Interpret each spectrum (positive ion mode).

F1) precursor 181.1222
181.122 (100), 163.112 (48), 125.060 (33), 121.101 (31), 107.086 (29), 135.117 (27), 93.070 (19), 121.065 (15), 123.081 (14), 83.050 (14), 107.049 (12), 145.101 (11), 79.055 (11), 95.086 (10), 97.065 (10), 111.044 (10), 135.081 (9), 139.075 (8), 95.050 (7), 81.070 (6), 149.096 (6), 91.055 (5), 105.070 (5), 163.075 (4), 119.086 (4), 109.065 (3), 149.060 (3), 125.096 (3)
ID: [M+H]+ of C11H16O2. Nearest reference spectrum Dihydroactinidiolide, CC1(C)CCCC2(C)OC(=O)C=C12; the fit is partial, so an isomer is as likely. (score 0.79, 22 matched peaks). Retention time: 492 s.
Peak formulas, by exact mass: 79.055: C6H7+; 81.070: C6H9+; 91.055: C7H7+ (C4H10O2 lost); 93.070: C7H9+ (C4H8O2 lost); 95.086: C7H11+ (C4H6O2 lost); 97.065: C6H9O+ (C5H8O lost); 105.070: C8H9+ (C3H8O2 lost); 107.049: C7H7O+ (C4H10O lost); 107.086: C8H11+ (C3H6O2 lost); 111.044: C6H7O2+ (C5H10 lost); 119.086: C9H11+ (C2H6O2 lost); 121.065: C8H9O+ (C3H8O lost); 125.060: C7H9O2+ (C4H8 lost); 135.117: C10H15+ (CH2O2 lost); 139.075: C8H11O2+ (C3H6 lost); 163.112: C11H15O+ (H2O lost); 181.122: C11H17O2+ precursor

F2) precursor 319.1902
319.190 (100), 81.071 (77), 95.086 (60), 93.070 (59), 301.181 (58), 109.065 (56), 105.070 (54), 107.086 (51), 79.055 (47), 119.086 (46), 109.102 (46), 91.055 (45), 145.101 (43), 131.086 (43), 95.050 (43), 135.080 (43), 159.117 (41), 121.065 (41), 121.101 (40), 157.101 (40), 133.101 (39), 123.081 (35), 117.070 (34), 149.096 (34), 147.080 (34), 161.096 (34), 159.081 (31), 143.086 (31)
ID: The ion is C19H27O4+. Estimated probability 1.00. Retention time: 494 s.
Peak formulas, by exact mass: 79.055: C6H7+; 81.071: C6H9+; 91.055: C7H7+; 93.070: C7H9+; 95.050: C6H7O+; 95.086: C7H11+; 105.070: C8H9+; 107.086: C8H11+; 109.065: C7H9O+; 109.102: C8H13+; 117.070: C9H9+; 119.086: C9H11+; 121.065: C8H9O+; 143.086: C11H11+; 149.096: C10H13O+; 157.101: C12H13+; 159.081: C11H11O+; 159.117: C12H15+; 161.096: C11H13O+; 301.181: C19H25O3+ (H2O lost); 319.190: C19H27O4+ precursor

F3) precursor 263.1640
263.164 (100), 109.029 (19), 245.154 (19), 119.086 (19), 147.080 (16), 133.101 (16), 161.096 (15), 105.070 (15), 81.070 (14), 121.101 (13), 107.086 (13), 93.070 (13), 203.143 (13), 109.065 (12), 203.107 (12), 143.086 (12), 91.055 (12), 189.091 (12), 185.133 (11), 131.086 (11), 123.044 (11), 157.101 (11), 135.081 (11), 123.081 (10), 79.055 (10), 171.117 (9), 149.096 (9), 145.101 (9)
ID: The ion is C16H23O3+. Estimated probability 1.00. Retention time: 494 s.
Peak formulas, by exact mass: 79.055: C6H7+; 81.070: C6H9+; 91.055: C7H7+; 93.070: C7H9+; 105.070: C8H9+; 107.086: C8H11+; 109.029: C6H5O2+; 109.065: C7H9O+; 119.086: C9H11+; 123.044: C7H7O2+; 143.086: C11H11+; 149.096: C10H13O+; 157.101: C12H13+; 161.096: C11H13O+; 171.117: C13H15+ (C3H8O3 lost); 185.133: C14H17+ (C2H6O3 lost); 189.091: C12H13O2+ (C4H10O lost); 203.107: C13H15O2+ (C3H8O lost); 203.143: C14H19O+ (C2H4O2 lost); 245.154: C16H21O2+ (H2O lost); 263.164: C16H23O3+ precursor

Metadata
Source given for the study: environmental samples
MS platform: Q Exactive
Material: seawater dissolved organic matter
Method: IODA acquisition, positive mode
Study: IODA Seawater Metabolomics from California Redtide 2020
